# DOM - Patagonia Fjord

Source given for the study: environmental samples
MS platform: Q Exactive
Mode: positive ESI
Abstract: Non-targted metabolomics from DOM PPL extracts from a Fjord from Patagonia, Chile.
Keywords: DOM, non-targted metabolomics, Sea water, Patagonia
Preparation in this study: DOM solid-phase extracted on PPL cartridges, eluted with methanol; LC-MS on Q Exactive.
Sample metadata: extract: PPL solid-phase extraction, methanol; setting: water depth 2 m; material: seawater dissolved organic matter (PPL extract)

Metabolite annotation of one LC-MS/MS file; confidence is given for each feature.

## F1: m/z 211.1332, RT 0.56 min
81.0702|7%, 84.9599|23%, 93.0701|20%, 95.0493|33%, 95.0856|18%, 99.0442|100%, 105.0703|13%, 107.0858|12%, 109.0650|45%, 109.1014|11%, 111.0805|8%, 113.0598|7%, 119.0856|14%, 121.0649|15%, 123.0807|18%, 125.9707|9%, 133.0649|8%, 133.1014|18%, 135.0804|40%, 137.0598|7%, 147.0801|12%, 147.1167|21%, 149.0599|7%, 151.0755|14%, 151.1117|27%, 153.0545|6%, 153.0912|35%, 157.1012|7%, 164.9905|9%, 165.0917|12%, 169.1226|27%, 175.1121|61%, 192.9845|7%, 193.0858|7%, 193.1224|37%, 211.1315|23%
Fragment formulas: 175.1121 C12H15O+, 99.0442 C5H7O2+. Composition C12H19O3+; not identified further.

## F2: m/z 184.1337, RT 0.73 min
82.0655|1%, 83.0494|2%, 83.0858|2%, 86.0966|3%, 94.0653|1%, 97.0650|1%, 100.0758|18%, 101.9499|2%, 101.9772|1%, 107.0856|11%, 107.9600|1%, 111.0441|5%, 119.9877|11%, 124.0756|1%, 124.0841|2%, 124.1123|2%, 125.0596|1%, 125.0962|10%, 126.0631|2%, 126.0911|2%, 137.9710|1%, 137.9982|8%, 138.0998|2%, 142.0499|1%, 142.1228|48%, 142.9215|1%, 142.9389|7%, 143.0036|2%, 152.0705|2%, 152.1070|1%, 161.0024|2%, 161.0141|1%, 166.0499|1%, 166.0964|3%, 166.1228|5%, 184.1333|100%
Composition C10H18NO2+; not identified further.

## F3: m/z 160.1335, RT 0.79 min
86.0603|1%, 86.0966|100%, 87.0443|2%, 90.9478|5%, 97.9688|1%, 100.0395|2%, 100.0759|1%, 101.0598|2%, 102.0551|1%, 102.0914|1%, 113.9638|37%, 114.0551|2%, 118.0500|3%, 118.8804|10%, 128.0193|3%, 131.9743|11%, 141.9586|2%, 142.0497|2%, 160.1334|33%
Composition C8H18NO2+; not identified further.

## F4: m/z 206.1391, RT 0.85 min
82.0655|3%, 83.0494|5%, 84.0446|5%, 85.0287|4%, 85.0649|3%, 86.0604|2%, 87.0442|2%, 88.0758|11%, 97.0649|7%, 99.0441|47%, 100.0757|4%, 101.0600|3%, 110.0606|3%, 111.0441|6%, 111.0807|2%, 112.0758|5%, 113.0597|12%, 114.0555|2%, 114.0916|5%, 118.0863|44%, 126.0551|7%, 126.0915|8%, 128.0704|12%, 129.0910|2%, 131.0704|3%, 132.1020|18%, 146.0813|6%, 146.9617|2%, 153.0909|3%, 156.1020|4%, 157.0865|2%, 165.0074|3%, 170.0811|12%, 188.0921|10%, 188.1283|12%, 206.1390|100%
Main product ions: 188.1283 C9H18NO3+, 132.1020 C6H14NO2+, 128.0704 C6H10NO2+, 118.0863 C5H12NO2+, 113.0597 C6H9O2+, 99.0441 C5H7O2+. Composition C9H20NO4+; not identified further.

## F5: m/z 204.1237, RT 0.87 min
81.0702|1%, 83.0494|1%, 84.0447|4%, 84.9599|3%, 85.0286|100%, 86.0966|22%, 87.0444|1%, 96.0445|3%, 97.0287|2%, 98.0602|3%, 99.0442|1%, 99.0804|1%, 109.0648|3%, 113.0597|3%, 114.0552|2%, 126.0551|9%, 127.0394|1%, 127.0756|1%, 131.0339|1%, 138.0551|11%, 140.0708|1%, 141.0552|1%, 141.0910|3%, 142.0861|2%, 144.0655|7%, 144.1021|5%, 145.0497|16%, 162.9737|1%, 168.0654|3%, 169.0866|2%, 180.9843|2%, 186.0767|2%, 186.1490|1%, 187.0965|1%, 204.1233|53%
Fragments: 86.0966 C5H12N+, 85.0286 C4H5O2+. C9H18NO4, seen as [M]+; assigned to Acetylcarnitine, CC(=O)OC(CC(=O)O)C[N+](C)(C)C.
Possible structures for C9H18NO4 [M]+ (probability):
- 93% Acetylcarnitine, CC(=O)OC(CC(=O)O)C[N+](C)(C)C
- 7% something else

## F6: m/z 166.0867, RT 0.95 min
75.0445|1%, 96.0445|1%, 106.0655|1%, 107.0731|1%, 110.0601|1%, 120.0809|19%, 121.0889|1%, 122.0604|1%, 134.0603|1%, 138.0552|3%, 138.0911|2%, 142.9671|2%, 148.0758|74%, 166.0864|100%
Fragment formulas: 148.0758 C9H10NO+, 120.0809 C8H10N+. Ion C9H12NO2+, likely [M+H]+ of C9H11NO2; structure open.

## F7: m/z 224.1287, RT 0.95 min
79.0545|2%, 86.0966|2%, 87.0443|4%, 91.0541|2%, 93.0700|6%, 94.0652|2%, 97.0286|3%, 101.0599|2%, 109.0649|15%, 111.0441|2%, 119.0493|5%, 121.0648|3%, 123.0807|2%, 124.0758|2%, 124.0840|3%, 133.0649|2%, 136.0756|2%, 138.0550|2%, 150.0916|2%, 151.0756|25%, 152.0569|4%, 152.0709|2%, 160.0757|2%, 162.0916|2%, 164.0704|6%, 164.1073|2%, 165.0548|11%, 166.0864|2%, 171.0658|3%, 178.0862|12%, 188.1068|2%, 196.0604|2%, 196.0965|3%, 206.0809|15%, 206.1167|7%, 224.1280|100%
Peaks explained: 151.0756 C9H11O2+, 109.0649 C7H9O+. Composition C12H18NO3+; not identified further.

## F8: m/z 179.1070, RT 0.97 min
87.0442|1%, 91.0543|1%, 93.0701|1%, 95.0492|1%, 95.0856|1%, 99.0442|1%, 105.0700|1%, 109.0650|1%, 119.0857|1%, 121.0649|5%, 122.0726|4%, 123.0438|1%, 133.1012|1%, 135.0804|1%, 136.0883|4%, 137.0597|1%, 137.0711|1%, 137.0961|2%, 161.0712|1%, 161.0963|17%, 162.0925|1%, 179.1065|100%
Assigned ions: 161.0963 C11H13O+, 137.0961 C9H13O+, 121.0649 C8H9O+, 119.0857 C9H11+, 99.0442 C5H7O2+, 95.0856 C7H11+. Composition C11H15O2+; not identified further.

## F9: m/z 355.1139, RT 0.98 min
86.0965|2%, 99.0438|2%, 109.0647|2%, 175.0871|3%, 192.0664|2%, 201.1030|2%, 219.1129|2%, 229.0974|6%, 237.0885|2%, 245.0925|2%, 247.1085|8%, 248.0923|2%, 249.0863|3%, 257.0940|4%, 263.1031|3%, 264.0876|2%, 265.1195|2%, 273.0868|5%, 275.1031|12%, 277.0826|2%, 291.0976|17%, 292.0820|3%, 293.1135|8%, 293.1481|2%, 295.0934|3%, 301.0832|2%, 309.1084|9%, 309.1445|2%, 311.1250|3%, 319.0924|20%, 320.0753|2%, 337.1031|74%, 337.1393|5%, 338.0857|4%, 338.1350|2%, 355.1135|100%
Ion C15H19N2O8+, likely [M+H]+ of C15H18N2O8; structure open.
Possible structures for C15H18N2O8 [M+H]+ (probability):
- 8% O=C(O)CCCC(NC=CC1=CC(C(=O)O)=NC(C(=O)O)C1)C(=O)O (in silico)
- 4% Nc1c(CC(=O)O)c(N)c(CC(=O)O)c(CC(=O)O)c1CCC(=O)O
- 3% Nc1c(CCC(=O)O)c(CC(=O)O)c(N)c(CC(=O)O)c1CC(=O)O
- 85% something else

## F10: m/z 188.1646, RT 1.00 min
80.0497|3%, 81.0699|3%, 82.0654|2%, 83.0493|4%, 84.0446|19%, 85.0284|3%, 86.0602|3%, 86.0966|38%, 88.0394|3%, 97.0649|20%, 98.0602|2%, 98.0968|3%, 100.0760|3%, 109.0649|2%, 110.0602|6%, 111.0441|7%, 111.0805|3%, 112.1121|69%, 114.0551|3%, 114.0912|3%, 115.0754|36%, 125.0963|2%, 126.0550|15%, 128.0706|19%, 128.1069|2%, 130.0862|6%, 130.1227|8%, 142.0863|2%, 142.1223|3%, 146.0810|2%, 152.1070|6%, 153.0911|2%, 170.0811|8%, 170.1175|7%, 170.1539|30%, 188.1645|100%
Peaks explained: 170.1539 C10H20NO+, 115.0754 C6H11O2+, 112.1121 C7H14N+, 97.0649 C6H9O+, 86.0966 C5H12N+, 84.0446 C4H6NO+. Composition C10H22NO2+; not identified further.

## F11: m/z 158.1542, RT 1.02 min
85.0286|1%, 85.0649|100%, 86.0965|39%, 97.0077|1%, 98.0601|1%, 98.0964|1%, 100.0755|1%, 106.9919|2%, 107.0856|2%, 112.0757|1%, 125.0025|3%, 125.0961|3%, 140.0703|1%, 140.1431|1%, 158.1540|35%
Ion C9H20NO+, likely [M+H]+ of C9H19NO; structure open.
Possible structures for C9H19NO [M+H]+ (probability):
- 24% 5-(diethylamino)pentan-2-one, CCN(CC)CCCC(C)=O
- 76% something else

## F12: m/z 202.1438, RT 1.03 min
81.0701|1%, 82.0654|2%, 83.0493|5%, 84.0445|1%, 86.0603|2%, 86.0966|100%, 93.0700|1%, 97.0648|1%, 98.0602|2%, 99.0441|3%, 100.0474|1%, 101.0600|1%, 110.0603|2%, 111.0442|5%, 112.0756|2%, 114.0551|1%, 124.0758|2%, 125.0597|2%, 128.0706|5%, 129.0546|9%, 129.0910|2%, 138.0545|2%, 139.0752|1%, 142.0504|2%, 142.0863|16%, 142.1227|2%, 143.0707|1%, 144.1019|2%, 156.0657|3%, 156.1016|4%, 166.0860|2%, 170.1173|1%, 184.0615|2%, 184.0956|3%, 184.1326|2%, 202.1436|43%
Composition C10H20NO3+; not identified further. Likely class: Carboxylic acids and derivatives.

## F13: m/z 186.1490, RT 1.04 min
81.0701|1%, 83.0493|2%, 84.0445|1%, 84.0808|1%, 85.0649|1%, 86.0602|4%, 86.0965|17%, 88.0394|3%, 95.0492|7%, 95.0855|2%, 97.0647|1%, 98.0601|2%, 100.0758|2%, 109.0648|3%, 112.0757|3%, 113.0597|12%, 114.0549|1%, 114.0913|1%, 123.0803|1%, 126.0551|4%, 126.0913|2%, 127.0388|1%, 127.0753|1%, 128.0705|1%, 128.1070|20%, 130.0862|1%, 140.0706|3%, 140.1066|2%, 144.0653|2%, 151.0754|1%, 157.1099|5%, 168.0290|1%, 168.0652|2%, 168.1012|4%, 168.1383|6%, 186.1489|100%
Composition C10H20NO2+; not identified further.

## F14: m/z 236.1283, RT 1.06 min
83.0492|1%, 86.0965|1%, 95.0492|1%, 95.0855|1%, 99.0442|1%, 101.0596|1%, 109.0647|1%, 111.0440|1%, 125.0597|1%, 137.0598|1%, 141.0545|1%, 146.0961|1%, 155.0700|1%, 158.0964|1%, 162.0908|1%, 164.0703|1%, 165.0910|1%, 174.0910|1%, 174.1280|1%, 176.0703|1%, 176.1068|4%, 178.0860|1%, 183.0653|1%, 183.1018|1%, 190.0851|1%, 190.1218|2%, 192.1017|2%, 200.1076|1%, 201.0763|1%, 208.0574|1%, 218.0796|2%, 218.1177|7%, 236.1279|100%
Composition C13H18NO3+; not identified further.

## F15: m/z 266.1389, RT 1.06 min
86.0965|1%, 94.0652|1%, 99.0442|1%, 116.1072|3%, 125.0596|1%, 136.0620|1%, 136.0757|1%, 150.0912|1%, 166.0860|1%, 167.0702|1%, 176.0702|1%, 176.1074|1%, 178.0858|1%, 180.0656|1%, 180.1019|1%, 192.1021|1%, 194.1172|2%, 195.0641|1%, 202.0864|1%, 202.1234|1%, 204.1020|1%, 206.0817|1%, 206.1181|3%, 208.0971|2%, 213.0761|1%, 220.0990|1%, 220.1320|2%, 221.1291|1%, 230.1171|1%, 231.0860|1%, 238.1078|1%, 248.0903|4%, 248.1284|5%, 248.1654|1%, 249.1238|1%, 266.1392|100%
Peaks explained: 248.1284 C14H18NO3+, 116.1072 C6H14NO+. Composition C14H20NO4+; not identified further.

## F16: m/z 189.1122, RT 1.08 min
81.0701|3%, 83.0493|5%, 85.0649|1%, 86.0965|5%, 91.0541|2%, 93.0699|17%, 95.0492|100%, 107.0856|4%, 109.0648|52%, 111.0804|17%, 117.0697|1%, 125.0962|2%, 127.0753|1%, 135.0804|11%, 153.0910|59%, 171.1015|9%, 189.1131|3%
Ion C9H17O4+, likely [M+H]+ of C9H16O4; structure open.

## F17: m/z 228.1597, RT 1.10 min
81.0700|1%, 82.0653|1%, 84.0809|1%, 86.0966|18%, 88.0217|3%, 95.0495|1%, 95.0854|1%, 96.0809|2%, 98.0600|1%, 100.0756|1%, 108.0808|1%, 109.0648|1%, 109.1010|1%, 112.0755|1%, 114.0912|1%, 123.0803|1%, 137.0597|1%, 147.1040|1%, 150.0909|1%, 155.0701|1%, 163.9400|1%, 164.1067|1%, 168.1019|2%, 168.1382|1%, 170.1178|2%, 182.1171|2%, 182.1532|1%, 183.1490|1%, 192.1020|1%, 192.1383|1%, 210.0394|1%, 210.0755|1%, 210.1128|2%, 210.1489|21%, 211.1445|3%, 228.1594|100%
Ion C12H22NO3+, likely [M+H]+ of C12H21NO3; structure open.

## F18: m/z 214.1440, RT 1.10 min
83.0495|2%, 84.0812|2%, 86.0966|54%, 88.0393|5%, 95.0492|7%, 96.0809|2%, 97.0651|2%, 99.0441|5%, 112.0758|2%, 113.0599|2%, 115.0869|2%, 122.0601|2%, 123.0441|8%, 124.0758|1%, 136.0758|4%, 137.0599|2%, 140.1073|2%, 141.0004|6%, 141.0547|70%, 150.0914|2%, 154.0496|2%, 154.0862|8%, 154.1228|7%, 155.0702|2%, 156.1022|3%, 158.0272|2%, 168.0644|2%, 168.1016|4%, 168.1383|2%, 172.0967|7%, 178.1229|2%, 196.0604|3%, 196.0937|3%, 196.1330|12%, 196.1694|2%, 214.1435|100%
Composition C11H20NO3+; not identified further.
